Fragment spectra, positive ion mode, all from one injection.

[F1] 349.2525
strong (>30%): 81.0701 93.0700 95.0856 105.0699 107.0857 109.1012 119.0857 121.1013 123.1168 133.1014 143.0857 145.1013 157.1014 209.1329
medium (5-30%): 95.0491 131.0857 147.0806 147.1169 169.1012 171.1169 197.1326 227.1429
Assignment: The ion is C25H33O+. Elutes at 8.0 min.
Possible structures (probability): CC(C=O)=CC=CC=C(C)C=CC=C(C)C=CC1C(C)=CC(O)CC1(C)C as [M+H-H2O]+, p=0.09; CC(C=O)=CC=CC=C(C)C=CC=C(C)C=CC1C(C)=CC=CC1(C)C as [M+H]+ (in silico), p=0.04; CC(C)=CC=CC(C)=CC=CC(C)=CC=CC=C(C)C=CC=C(C)C=O as [M+H]+ (in silico), p=0.03; none of these, p=0.84

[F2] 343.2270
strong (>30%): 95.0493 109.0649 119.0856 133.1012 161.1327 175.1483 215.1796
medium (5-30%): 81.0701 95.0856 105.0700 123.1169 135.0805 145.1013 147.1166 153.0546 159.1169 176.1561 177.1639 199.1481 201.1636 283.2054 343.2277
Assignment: The ion is C22H31O3+. Elutes at 7.8 min.

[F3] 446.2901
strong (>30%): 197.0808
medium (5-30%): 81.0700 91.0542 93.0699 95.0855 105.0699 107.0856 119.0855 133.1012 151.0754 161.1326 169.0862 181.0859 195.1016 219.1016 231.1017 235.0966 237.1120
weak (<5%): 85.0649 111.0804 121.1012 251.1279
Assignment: The ion is C26H40NO5+. Elutes at 6.6 min.

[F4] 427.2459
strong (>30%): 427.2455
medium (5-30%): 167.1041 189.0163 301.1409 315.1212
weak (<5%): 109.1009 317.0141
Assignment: C24H36NaO5+; most likely C24H36O5 as [M+Na]+. No structure assigned. Likely class: Benzene and substituted derivatives. Elutes at 6.7 min.
Possible structures for C24H36O5 [M+Na]+ (probability): CCCCC(CC)COC(=O)c1ccccc1C(=O)OCC(CC)CCC(C)=O (in silico), p=0.08; 2-O-octanoyl 1-O-octyl benzene-1,2-dicarboxylate, CCCCCCCCOC(=O)c1ccccc1C(=O)OC(=O)CCCCCCC, p=0.05; none of these, p=0.87

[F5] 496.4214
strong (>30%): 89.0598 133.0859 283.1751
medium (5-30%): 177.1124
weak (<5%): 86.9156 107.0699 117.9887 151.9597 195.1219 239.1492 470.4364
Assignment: C26H58NO7+; most likely C26H54O7 as [M+NH4]+. No structure assigned. Likely class: Organooxygen compounds. Elutes at 6.7 min.
Possible structures for C26H54O7 [M+NH4]+ (probability): 3,6,9,12,15,18-Hexaoxadotriacontan-1-ol, CCCCCCCCCCCCCCOCCOCCOCCOCCOCCOCCO, p=0.30; CCCCCCCCCCCCC(C)OCCOCCOCCOCCOCCOCCO (in silico), p=0.07; none of these, p=0.63

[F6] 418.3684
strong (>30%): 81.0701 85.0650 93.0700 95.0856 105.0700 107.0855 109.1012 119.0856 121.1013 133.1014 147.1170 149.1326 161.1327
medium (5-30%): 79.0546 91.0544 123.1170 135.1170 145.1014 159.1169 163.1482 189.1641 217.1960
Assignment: The ion is C27H48NO2+. Elutes at 7.5 min.

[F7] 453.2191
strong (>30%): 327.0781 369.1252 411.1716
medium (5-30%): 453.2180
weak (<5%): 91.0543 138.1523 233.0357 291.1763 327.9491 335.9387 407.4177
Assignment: Assigned ions: 411.1716 C24H28O4P+, 369.1252 C21H22O4P+, 327.0781 C18H16O4P+. C27H34O4P+; most likely C27H33O4P as [M+H]+. No structure assigned. Elutes at 8.0 min.
Possible structures for C27H33O4P [M+H]+ (probability): Tris(4-isopropylphenyl) phosphate, CC(C)c1ccc(OP(=O)(Oc2ccc(C(C)C)cc2)Oc2ccc(C(C)C)cc2)cc1, p=0.23; Tris(2-isopropylphenyl) phosphate, CC(C)c1ccccc1OP(=O)(Oc1ccccc1C(C)C)Oc1ccccc1C(C)C, p=0.11; none of these, p=0.66

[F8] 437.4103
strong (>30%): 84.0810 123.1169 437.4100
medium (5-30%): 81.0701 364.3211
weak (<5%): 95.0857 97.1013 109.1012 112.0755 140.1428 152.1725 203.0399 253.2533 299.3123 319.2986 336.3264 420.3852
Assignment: C27H53N2O2+; most likely C27H52N2O2 as [M+H]+. No structure assigned. Elutes at 6.9 min.
Possible structures for C27H52N2O2 [M+H]+ (probability): CCCCCCCCCCCCCCCCC(=O)C(=O)NC1CC(C)(C)NC(C)(C)C1 (in silico), p=0.13; CCCCCCC(O)CC=CCCCCCCCC(=O)NC1CC(C)(C)NC(C)(C)C1 (in silico), p=0.07; none of these, p=0.80

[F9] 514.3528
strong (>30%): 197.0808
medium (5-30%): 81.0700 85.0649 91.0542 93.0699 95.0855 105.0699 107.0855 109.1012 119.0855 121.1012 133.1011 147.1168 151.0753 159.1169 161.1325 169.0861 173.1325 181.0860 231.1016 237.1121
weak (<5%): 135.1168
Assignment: Fragment formulas: 197.0808 C10H13O4+, 105.0699 C8H9+, 93.0699 C7H9+. Ion formula probably C31H48NO5+. Elutes at 8.2 min.

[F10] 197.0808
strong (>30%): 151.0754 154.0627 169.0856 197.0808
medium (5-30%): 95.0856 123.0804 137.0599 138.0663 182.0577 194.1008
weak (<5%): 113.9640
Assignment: The ion is C10H13O4+. Elutes at 8.2 min.

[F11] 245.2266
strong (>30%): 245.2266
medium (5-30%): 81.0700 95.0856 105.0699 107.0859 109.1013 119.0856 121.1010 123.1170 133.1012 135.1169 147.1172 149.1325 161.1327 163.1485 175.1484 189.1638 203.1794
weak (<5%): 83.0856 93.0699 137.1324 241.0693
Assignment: The ion is C18H29+. Elutes at 7.0 min.

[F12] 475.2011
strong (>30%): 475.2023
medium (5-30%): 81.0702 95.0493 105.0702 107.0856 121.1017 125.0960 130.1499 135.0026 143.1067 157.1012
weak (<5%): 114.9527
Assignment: C27H33NaO4P+; most likely C27H33O4P as [M+Na]+. No structure assigned. This ion alone may not settle the call. Elutes at 8.0 min.

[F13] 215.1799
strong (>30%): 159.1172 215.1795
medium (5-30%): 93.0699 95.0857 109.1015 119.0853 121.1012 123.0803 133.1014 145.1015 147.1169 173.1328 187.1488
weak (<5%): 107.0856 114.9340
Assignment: Main product ions: 159.1172 C12H15+, 145.1015 C11H13+, 109.1015 C8H13+. The ion is C16H23+. Elutes at 8.0 min.

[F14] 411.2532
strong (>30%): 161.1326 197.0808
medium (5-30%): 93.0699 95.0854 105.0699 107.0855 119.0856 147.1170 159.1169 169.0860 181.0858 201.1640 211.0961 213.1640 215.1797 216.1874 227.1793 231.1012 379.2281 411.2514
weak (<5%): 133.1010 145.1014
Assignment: Fragment formulas: 201.1640 C15H21+, 197.0808 C10H13O4+, 161.1326 C12H17+, 159.1169 C12H15+, 107.0855 C8H11+, 105.0699 C8H9+. The ion is C26H35O4+. Elutes at 6.6 min.

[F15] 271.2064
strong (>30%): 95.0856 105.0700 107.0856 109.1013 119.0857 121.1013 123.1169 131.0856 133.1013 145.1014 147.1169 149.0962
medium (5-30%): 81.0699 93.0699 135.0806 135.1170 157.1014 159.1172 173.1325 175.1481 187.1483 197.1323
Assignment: The ion is C19H27O+. Elutes at 7.0 min.

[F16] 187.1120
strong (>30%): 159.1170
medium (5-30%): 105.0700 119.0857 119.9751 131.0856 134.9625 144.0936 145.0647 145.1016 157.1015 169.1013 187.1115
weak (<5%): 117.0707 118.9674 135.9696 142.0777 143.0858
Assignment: The ion is C13H15O+. Elutes at 8.0 min.

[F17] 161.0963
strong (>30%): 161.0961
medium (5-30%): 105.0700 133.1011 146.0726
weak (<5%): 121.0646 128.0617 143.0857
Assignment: The ion is C11H13O+. Elutes at 7.3 min.

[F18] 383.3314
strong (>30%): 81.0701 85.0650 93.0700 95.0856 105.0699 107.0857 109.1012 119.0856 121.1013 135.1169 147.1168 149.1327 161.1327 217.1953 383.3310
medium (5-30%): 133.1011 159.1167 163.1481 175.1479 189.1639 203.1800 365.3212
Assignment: The ion is C27H43O+. Elutes at 7.5 min.

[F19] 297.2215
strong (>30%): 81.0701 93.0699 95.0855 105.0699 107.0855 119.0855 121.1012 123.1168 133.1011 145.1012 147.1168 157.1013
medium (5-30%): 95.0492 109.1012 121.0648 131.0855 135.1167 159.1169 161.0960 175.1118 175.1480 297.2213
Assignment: Assigned ions: 123.1168 C9H15+, 95.0855 C7H11+. The ion is C21H29O+. Elutes at 7.4 min.

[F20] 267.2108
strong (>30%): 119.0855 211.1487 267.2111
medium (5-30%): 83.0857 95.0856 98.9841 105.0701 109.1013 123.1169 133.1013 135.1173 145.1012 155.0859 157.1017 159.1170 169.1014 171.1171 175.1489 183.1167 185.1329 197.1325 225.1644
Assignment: The ion is C20H27+. Elutes at 7.3 min.

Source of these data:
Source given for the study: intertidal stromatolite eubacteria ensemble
Acquired on: Q Exactive
Preparation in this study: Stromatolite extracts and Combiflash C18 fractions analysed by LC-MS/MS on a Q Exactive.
Setting: intertidal pool
Data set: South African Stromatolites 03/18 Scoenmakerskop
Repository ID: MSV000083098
